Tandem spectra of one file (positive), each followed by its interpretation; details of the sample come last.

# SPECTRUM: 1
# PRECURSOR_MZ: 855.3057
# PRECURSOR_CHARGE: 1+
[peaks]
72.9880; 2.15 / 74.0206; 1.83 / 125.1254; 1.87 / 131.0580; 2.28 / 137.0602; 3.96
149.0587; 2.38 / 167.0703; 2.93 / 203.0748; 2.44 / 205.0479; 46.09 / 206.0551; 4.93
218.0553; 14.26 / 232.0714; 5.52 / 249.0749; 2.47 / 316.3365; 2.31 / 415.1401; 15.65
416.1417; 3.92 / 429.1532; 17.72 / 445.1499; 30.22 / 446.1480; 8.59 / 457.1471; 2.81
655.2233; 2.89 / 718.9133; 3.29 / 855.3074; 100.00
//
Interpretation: Unknown. Retention time: 11.9 min.

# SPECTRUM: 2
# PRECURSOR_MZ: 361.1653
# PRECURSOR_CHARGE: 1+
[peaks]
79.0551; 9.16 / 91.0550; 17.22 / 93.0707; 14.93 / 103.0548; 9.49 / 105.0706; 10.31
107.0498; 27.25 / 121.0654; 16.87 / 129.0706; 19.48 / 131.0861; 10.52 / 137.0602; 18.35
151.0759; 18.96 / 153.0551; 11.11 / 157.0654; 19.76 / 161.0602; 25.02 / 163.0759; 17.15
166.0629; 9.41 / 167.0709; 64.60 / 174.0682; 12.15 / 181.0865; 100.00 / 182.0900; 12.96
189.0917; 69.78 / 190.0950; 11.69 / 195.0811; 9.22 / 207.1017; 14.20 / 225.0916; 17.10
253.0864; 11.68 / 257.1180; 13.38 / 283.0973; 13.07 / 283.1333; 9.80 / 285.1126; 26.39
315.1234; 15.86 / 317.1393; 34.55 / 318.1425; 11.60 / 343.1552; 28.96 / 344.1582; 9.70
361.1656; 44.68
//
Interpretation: Ion formula C20H25O6+; adduct and structure open. Retention time: 12.0 min.
Annotated peaks: m/z 361.1656 C20H25O6+ precursor; m/z 343.1552 C20H23O5+ (loss of H2O); m/z 317.1393 C18H21O5+ (loss of C2H4O); m/z 283.0973 C17H15O4+ (loss of C3H10O2); m/z 257.1180 C16H17O3+; m/z 225.0916 C15H13O2+; m/z 195.0811 C14H11O+; m/z 189.0917 C12H13O2+; m/z 181.0865 C10H13O3+; m/z 174.0682 C11H10O2+•; m/z 167.0709 C9H11O3+; m/z 163.0759 C10H11O2+; m/z 161.0602 C10H9O2+; m/z 157.0654 C11H9O+; m/z 153.0551 C8H9O3+; m/z 151.0759 C9H11O2+; m/z 137.0602 C8H9O2+; m/z 131.0861 C10H11+; m/z 129.0706 C10H9+; m/z 121.0654 C8H9O+; m/z 107.0498 C7H7O+; m/z 105.0706 C8H9+; m/z 103.0548 C8H7+; m/z 93.0707 C7H9+; m/z 91.0550 C7H7+; m/z 79.0551 C6H7+

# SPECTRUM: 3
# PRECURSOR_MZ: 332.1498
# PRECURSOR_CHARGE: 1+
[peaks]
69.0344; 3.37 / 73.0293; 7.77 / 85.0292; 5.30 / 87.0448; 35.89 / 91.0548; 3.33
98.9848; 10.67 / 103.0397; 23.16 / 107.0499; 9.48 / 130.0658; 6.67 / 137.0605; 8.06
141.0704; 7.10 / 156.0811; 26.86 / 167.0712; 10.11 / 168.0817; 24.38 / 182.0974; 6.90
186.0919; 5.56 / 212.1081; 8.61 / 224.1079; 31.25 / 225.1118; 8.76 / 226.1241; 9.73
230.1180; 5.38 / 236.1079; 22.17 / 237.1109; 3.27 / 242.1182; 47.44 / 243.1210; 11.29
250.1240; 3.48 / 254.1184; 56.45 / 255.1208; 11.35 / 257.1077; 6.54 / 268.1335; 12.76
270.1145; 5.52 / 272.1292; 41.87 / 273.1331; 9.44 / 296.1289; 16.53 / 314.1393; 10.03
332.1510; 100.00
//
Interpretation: C18H22NO5+; most likely C18H21NO5 as [M+H]+. No structure assigned. Retention time: 12.0 min.
Annotated peaks: m/z 332.1510 C18H22NO5+ precursor; m/z 296.1289 C18H18NO3+ (loss of 2 H2O); m/z 272.1292 C16H18NO3+ (loss of C2H4O2); m/z 270.1145 C16H16NO3+ (loss of C2H6O2); m/z 254.1184 C16H16NO2+ (loss of C2H6O3); m/z 250.1240 C17H16NO+ (loss of CH6O4); m/z 242.1182 C15H16NO2+ (loss of C3H6O3); m/z 236.1079 C16H14NO+ (loss of C2H8O4); m/z 230.1180 C14H16NO2+; m/z 226.1241 C15H16NO+; m/z 224.1079 C15H14NO+; m/z 212.1081 C14H14NO+; m/z 186.0919 C12H12NO+; m/z 182.0974 C13H12N+; m/z 168.0817 C12H10N+; m/z 167.0712 C9H11O3+; m/z 156.0811 C11H10N+; m/z 141.0704 C11H9+; m/z 137.0605 C8H9O2+; m/z 130.0658 C9H8N+; m/z 107.0499 C7H7O+; m/z 103.0397 C4H7O3+; m/z 91.0548 C7H7+; m/z 87.0448 C4H7O2+; m/z 85.0292 C4H5O2+; m/z 73.0293 C3H5O2+; m/z 69.0344 C4H5O+

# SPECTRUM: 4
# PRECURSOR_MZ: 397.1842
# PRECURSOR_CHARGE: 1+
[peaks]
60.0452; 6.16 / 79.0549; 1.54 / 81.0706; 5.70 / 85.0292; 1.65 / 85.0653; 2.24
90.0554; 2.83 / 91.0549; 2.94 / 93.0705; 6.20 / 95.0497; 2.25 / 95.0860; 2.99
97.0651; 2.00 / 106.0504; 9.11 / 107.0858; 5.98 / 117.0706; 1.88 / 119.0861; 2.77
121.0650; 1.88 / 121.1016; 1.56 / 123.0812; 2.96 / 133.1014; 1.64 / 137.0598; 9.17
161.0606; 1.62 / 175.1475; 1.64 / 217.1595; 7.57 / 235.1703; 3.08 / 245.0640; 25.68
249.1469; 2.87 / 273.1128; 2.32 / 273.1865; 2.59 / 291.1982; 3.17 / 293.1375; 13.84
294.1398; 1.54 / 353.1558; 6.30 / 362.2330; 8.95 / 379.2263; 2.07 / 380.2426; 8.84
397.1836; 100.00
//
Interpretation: C18H30NaO8+; most likely C18H30O8 as [M+Na]+. No structure assigned. Retention time: 12.0 min.
Annotated peaks: m/z 397.1836 C18H30NaO8+ precursor; m/z 293.1375 C14H22NaO5+; m/z 273.1128 C16H17O4+; m/z 249.1469 C13H22NaO3+; m/z 245.0640 C8H14NaO7+; m/z 235.1703 C15H23O2+; m/z 217.1595 C15H21O+; m/z 161.0606 C10H9O2+; m/z 137.0598 C8H9O2+; m/z 133.1014 C10H13+; m/z 123.0812 C8H11O+; m/z 121.1016 C9H13+; m/z 121.0650 C8H9O+; m/z 119.0861 C9H11+; m/z 117.0706 C9H9+; m/z 107.0858 C8H11+; m/z 97.0651 C6H9O+; m/z 95.0860 C7H11+; m/z 95.0497 C6H7O+; m/z 93.0705 C7H9+; m/z 91.0549 C7H7+; m/z 85.0653 C5H9O+; m/z 85.0292 C4H5O2+; m/z 81.0706 C6H9+; m/z 79.0549 C6H7+

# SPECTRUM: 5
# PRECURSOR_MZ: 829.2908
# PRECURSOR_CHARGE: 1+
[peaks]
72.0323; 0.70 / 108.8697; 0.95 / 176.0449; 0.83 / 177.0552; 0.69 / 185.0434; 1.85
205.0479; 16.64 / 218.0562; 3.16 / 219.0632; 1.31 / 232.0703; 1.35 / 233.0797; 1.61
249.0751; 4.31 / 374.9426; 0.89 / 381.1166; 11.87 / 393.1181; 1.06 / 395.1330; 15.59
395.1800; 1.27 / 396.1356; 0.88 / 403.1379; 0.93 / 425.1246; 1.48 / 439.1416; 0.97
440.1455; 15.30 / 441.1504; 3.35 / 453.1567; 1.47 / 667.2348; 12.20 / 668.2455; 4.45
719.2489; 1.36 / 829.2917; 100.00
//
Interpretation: C39H50NaO18+; most likely C39H50O18 as [M+Na]+. No structure assigned. Class: Lignan glycosides. Retention time: 12.0 min.
Annotated peaks: m/z 829.2917 C39H50NaO18+ precursor; m/z 453.1567 C25H25O8+; m/z 440.1455 C22H25NaO8+•; m/z 439.1416 C24H23O8+; m/z 425.1246 C23H21O8+; m/z 403.1379 C19H24NaO8+; m/z 395.1330 C17H24NaO9+; m/z 393.1181 C17H22NaO9+; m/z 249.0751 C11H14NaO5+; m/z 233.0797 C11H14NaO4+; m/z 219.0632 C10H12NaO4+; m/z 218.0562 C10H11NaO4+•; m/z 205.0479 C9H10NaO4+; m/z 185.0434 C6H10NaO5+; m/z 177.0552 C10H9O3+
Chance of each structure for C39H50O18 [M+Na]+: 0.19 COc1cc(C2OCC3C(c4cc(OC)c(OC(CO)C(O)c5cc(OC)c(OC6OC(CO)C(O)C(O)C6O)c(OC)c5)c(OC)c4)OCC23)cc(OC)c1O; 0.07 COc1cc(C2OCC3C(c4cc(OC)c(OC(CO)C(O)c5ccc(OC)c(OC6OC(CO)C(O)C(O)C6O)c5OC)c(OC)c4)OCC23)cc(OC)c1O (in silico); 0.74 not listed

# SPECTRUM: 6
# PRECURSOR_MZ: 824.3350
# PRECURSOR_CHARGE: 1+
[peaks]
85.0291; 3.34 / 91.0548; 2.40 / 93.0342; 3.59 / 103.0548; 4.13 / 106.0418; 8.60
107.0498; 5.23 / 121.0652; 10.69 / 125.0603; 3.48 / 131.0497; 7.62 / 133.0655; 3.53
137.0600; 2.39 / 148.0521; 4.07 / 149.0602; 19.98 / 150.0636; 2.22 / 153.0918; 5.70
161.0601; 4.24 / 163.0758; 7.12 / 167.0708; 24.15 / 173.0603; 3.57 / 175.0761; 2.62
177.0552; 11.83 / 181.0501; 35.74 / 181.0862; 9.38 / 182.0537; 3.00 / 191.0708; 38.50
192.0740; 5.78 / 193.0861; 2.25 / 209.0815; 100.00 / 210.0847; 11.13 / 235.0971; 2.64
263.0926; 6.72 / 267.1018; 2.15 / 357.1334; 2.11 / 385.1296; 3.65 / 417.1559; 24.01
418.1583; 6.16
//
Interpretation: C39H54NO18+; most likely C39H50O18 as [M+NH4]+. No structure assigned. Class: Lignan glycosides. Retention time: 12.0 min.
Annotated peaks: m/z 417.1559 C22H25O8+; m/z 263.0926 C14H15O5+; m/z 209.0815 C11H13O4+; m/z 191.0708 C11H11O3+; m/z 181.0862 C10H13O3+; m/z 181.0501 C9H9O4+; m/z 177.0552 C10H9O3+; m/z 167.0708 C9H11O3+; m/z 163.0758 C10H11O2+; m/z 161.0601 C10H9O2+; m/z 153.0918 C9H13O2+; m/z 149.0602 C9H9O2+; m/z 131.0497 C9H7O+; m/z 121.0652 C8H9O+; m/z 107.0498 C7H7O+; m/z 103.0548 C8H7+

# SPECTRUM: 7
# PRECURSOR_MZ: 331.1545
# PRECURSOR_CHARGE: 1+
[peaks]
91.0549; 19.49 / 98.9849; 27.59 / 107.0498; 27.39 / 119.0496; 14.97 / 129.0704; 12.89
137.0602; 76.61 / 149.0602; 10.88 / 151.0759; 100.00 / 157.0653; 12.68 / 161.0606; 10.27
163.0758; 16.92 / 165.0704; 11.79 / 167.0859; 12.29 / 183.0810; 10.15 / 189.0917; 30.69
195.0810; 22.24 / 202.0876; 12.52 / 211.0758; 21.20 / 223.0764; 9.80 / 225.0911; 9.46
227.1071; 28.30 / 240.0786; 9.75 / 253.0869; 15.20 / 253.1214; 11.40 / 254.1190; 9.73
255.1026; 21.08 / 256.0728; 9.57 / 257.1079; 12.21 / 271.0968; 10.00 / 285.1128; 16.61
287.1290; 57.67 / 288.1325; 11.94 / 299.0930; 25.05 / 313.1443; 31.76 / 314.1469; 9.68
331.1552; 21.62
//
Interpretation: Ion formula C19H23O5+; adduct and structure open. Retention time: 12.1 min.
Annotated peaks: m/z 331.1552 C19H23O5+ precursor; m/z 313.1443 C19H21O4+ (loss of H2O); m/z 287.1290 C17H19O4+ (loss of C2H4O); m/z 285.1128 C17H17O4+ (loss of C2H6O); m/z 255.1026 C16H15O3+ (loss of C3H8O2); m/z 253.0869 C16H13O3+ (loss of C3H10O2); m/z 227.1071 C15H15O2+; m/z 211.0758 C14H11O2+; m/z 195.0810 C14H11O+; m/z 189.0917 C12H13O2+; m/z 183.0810 C13H11O+; m/z 167.0859 C13H11+; m/z 165.0704 C13H9+; m/z 163.0758 C10H11O2+; m/z 161.0606 C10H9O2+; m/z 157.0653 C11H9O+; m/z 151.0759 C9H11O2+; m/z 149.0602 C9H9O2+; m/z 137.0602 C8H9O2+; m/z 129.0704 C10H9+; m/z 119.0496 C8H7O+; m/z 107.0498 C7H7O+; m/z 91.0549 C7H7+

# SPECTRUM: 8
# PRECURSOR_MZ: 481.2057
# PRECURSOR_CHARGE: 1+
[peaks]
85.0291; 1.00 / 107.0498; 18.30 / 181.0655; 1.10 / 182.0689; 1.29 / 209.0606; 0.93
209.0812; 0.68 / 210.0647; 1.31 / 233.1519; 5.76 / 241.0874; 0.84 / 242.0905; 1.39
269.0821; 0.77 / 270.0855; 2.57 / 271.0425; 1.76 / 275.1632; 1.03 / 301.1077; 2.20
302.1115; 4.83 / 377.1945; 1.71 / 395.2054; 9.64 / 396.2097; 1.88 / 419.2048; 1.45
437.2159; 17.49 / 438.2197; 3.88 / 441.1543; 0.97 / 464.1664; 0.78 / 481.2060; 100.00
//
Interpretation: C22H34NaO10+; most likely C22H34O10 as [M+Na]+. No structure assigned. Retention time: 12.2 min.
Annotated peaks: m/z 481.2060 C22H34NaO10+ precursor; m/z 437.2159 C21H34NaO8+ (loss of CO2); m/z 395.2054 C19H32NaO7+ (loss of C3H2O3); m/z 275.1632 C15H24NaO3+; m/z 241.0874 C15H13O3+; m/z 233.1519 C13H22NaO2+; m/z 209.0606 C14H9O2+; m/z 181.0655 C13H9O+; m/z 107.0498 C7H7O+; m/z 85.0291 C4H5O2+
Chance of each structure for C22H34O10 [M+Na]+: 0.31 CC1=CC(=O)CC(C)(C)C1CCC(C)OC1OC(COC(=O)CC(=O)O)C(O)C(O)C1O; 0.69 not listed

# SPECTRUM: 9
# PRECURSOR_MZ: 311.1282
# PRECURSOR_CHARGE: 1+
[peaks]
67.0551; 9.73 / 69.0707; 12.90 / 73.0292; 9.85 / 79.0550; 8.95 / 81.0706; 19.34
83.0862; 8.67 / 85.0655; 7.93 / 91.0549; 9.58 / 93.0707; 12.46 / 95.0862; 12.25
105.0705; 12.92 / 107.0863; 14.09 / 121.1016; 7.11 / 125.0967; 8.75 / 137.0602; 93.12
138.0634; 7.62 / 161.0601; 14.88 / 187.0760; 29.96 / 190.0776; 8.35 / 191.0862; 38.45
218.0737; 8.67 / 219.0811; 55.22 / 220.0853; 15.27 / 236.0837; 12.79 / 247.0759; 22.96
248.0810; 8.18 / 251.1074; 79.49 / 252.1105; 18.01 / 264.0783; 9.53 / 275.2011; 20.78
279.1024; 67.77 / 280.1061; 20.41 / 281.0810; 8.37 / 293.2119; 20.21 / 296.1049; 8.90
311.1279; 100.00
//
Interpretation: Ion formula C19H19O4+; adduct and structure open. Retention time: 12.2 min.
Annotated peaks: m/z 311.1279 C19H19O4+ precursor; m/z 279.1024 C18H15O3+ (loss of CH4O); m/z 251.1074 C17H15O2+ (loss of C2H4O2); m/z 247.0759 C17H11O2+ (loss of C2H8O2); m/z 236.0837 C16H12O2+•; m/z 219.0811 C16H11O+ (loss of C3H8O3); m/z 191.0862 C15H11+; m/z 187.0760 C12H11O2+; m/z 161.0601 C10H9O2+; m/z 137.0602 C8H9O2+; m/z 125.0967 C8H13O+; m/z 121.1016 C9H13+; m/z 107.0863 C8H11+; m/z 105.0705 C8H9+; m/z 95.0862 C7H11+; m/z 93.0707 C7H9+; m/z 91.0549 C7H7+; m/z 85.0655 C5H9O+; m/z 83.0862 C6H11+; m/z 81.0706 C6H9+; m/z 79.0550 C6H7+; m/z 73.0292 C3H5O2+; m/z 69.0707 C5H9+; m/z 67.0551 C5H7+

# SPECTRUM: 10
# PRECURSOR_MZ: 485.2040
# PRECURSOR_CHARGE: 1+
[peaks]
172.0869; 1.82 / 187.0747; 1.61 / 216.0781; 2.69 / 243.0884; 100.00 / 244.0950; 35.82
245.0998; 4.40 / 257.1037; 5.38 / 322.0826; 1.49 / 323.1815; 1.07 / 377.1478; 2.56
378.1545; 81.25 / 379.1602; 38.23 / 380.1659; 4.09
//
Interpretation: No confident match or formula. Retention time: 12.2 min.

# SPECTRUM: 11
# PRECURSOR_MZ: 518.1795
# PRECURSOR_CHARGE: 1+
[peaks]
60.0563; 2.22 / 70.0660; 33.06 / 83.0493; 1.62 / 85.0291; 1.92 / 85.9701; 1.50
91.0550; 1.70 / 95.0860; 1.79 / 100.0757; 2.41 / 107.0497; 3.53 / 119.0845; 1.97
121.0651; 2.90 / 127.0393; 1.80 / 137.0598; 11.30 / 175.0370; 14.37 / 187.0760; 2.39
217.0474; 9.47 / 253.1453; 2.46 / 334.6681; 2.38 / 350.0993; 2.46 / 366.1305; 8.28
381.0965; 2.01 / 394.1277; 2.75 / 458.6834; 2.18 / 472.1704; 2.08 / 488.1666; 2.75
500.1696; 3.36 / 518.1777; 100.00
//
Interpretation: Unknown. Retention time: 12.2 min.

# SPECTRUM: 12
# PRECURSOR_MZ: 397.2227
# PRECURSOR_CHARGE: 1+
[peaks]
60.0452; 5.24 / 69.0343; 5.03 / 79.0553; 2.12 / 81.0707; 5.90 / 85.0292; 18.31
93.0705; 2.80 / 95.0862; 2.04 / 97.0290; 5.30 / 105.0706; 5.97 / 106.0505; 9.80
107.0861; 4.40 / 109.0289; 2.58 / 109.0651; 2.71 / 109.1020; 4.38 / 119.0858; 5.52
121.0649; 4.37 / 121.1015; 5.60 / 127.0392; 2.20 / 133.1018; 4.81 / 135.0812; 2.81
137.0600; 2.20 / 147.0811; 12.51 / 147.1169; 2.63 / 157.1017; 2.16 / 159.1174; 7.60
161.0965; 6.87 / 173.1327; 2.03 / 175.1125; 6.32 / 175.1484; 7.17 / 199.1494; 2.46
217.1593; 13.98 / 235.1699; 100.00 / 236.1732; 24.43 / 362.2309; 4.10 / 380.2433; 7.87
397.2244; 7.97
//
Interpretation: C21H33O7+; most likely C21H32O7 as [M+H]+. No structure assigned. Class: Prenol lipids. Retention time: 12.2 min.
Annotated peaks: m/z 397.2244 C21H33O7+ precursor; m/z 235.1699 C15H23O2+; m/z 217.1593 C15H21O+; m/z 175.1484 C13H19+; m/z 175.1125 C12H15O+; m/z 161.0965 C11H13O+; m/z 159.1174 C12H15+; m/z 147.0811 C10H11O+; m/z 133.1018 C10H13+; m/z 121.1015 C9H13+; m/z 121.0649 C8H9O+; m/z 119.0858 C9H11+; m/z 109.1020 C8H13+; m/z 107.0861 C8H11+; m/z 105.0706 C8H9+; m/z 97.0290 C5H5O2+; m/z 85.0292 C4H5O2+; m/z 81.0707 C6H9+; m/z 69.0343 C4H5O+

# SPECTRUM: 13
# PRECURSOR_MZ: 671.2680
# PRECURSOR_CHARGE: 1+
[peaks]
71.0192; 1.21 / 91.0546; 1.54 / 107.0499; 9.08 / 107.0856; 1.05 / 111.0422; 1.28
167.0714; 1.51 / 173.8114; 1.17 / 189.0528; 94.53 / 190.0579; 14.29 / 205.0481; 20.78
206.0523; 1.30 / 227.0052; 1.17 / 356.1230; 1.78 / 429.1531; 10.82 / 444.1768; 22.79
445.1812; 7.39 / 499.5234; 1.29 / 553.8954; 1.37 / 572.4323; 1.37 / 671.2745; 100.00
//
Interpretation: C33H44NaO13+; most likely C33H44O13 as [M+Na]+. No structure assigned. Retention time: 12.2 min.
Annotated peaks: m/z 671.2745 C33H44NaO13+ precursor; m/z 444.1768 C22H29NaO8+•; m/z 205.0481 C9H10NaO4+; m/z 189.0528 C9H10NaO3+; m/z 107.0499 C7H7O+

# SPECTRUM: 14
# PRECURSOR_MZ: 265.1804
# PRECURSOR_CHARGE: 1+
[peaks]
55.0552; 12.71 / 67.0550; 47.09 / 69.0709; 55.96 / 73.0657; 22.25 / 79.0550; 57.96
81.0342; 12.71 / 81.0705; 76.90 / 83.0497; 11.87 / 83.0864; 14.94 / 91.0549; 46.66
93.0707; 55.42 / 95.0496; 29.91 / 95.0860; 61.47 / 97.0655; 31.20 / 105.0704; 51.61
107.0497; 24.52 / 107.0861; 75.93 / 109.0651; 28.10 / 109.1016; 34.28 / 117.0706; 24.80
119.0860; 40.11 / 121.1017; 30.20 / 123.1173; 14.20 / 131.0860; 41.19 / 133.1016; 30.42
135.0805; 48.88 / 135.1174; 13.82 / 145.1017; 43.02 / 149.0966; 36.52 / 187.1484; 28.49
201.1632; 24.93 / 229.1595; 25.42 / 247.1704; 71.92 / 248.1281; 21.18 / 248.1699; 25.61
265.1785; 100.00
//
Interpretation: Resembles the [M+H-H2O]+ spectrum of FA 18:3;O2 (m/z 293.2111); the precursor differs by -C2H4. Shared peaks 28, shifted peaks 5. That gives C16H25O3+. The formula is firmer than the structure. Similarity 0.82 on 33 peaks. Retention time: 12.3 min.
Annotated peaks: m/z 265.1785 C16H25O3+ precursor; m/z 247.1704 C16H23O2+ (loss of H2O); m/z 149.0966 C10H13O+; m/z 145.1017 C11H13+; m/z 135.1174 C10H15+; m/z 135.0805 C9H11O+; m/z 133.1016 C10H13+; m/z 131.0860 C10H11+; m/z 123.1173 C9H15+; m/z 121.1017 C9H13+; m/z 119.0860 C9H11+; m/z 117.0706 C9H9+; m/z 109.1016 C8H13+; m/z 109.0651 C7H9O+; m/z 107.0861 C8H11+; m/z 107.0497 C7H7O+; m/z 105.0704 C8H9+; m/z 97.0655 C6H9O+; m/z 95.0860 C7H11+; m/z 95.0496 C6H7O+; m/z 93.0707 C7H9+; m/z 91.0549 C7H7+; m/z 83.0864 C6H11+; m/z 83.0497 C5H7O+; m/z 81.0705 C6H9+; m/z 81.0342 C5H5O+; m/z 79.0550 C6H7+; m/z 69.0709 C5H9+; m/z 67.0550 C5H7+; m/z 55.0552 C4H7+

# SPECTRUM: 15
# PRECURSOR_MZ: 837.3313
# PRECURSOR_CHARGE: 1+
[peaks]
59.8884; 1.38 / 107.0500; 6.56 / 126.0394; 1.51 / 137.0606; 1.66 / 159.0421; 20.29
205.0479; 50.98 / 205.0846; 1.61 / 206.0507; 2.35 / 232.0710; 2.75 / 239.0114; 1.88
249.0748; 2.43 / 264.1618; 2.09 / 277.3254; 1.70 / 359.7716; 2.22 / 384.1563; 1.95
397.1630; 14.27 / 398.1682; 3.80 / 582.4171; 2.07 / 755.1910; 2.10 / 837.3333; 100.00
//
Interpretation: Unknown. Retention time: 12.3 min.

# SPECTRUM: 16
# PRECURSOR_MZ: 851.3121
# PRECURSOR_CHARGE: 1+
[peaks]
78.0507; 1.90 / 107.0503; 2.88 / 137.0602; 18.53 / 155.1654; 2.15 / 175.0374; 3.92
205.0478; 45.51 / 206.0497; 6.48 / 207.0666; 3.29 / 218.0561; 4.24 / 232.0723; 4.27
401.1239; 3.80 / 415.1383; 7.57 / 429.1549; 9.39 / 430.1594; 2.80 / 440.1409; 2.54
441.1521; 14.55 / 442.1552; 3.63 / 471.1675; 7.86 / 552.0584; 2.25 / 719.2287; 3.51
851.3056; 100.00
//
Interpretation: No annotation. Retention time: 12.3 min.

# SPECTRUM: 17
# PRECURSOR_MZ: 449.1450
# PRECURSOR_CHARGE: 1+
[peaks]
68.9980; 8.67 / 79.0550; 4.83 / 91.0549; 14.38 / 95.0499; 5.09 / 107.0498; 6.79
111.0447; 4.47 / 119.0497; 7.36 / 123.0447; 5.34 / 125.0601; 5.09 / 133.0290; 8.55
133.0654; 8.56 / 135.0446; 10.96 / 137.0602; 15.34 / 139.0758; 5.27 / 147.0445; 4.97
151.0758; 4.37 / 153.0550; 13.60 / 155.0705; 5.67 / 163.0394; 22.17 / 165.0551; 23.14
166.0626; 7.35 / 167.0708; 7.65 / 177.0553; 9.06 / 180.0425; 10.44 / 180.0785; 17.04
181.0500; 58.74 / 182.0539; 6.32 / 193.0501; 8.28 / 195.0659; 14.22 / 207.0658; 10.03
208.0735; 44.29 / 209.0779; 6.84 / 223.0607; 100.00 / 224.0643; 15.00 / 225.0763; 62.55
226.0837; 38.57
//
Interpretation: Ion formula C22H25O10+; adduct and structure open. Class: Organooxygen compounds. Retention time: 12.4 min.
Annotated peaks: m/z 225.0763 C11H13O5+; m/z 223.0607 C11H11O5+; m/z 208.0735 C11H12O4+•; m/z 207.0658 C11H11O4+; m/z 195.0659 C10H11O4+; m/z 193.0501 C10H9O4+; m/z 181.0500 C9H9O4+; m/z 180.0785 C10H12O3+•; m/z 180.0425 C9H8O4+•; m/z 177.0553 C10H9O3+; m/z 167.0708 C9H11O3+; m/z 165.0551 C9H9O3+; m/z 163.0394 C9H7O3+; m/z 155.0705 C8H11O3+; m/z 153.0550 C8H9O3+; m/z 151.0758 C9H11O2+; m/z 147.0445 C9H7O2+; m/z 139.0758 C8H11O2+; m/z 137.0602 C8H9O2+; m/z 135.0446 C8H7O2+; m/z 133.0654 C9H9O+; m/z 133.0290 C8H5O2+; m/z 125.0601 C7H9O2+; m/z 123.0447 C7H7O2+; m/z 119.0497 C8H7O+; m/z 111.0447 C6H7O2+; m/z 107.0498 C7H7O+; m/z 95.0499 C6H7O+; m/z 91.0549 C7H7+; m/z 79.0550 C6H7+; m/z 68.9980 C3HO2+

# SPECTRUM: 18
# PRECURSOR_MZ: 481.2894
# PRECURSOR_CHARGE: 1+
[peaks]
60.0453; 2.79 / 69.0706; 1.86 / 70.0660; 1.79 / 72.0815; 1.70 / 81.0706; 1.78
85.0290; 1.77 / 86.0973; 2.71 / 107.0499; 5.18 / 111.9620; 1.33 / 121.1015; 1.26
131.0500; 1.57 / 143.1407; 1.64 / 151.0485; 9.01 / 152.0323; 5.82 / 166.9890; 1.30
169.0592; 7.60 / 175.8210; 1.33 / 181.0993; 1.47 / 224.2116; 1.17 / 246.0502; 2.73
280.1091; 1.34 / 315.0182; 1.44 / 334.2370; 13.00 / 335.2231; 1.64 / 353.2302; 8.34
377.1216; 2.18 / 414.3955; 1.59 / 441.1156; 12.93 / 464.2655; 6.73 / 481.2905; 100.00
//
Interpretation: C23H42N2NaO7+; most likely C23H42N2O7 as [M+Na]+. No structure assigned. Class: Carboxylic acids and derivatives. Retention time: 12.4 min.
Annotated peaks: m/z 481.2905 C23H42N2NaO7+ precursor; m/z 464.2655 C23H39NNaO7+ (loss of NH3); m/z 353.2302 C15H33N2O7+; m/z 335.2231 C20H31O4+; m/z 334.2370 C18H33NNaO3+; m/z 169.0592 C5H10N2NaO3+; m/z 152.0323 C5H7NNaO3+; m/z 151.0485 C5H8N2NaO2+; m/z 131.0500 C9H7O+; m/z 121.1015 C9H13+; m/z 107.0499 C7H7O+; m/z 86.0973 C5H12N+; m/z 85.0290 C4H5O2+; m/z 81.0706 C6H9+; m/z 72.0815 C4H10N+; m/z 70.0660 C4H8N+; m/z 69.0706 C5H9+; m/z 60.0453 C2H6NO+

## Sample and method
Organism or sample type: Cyrtopodium glutiniferum
MS platform: Q Exactive Plus
Preparation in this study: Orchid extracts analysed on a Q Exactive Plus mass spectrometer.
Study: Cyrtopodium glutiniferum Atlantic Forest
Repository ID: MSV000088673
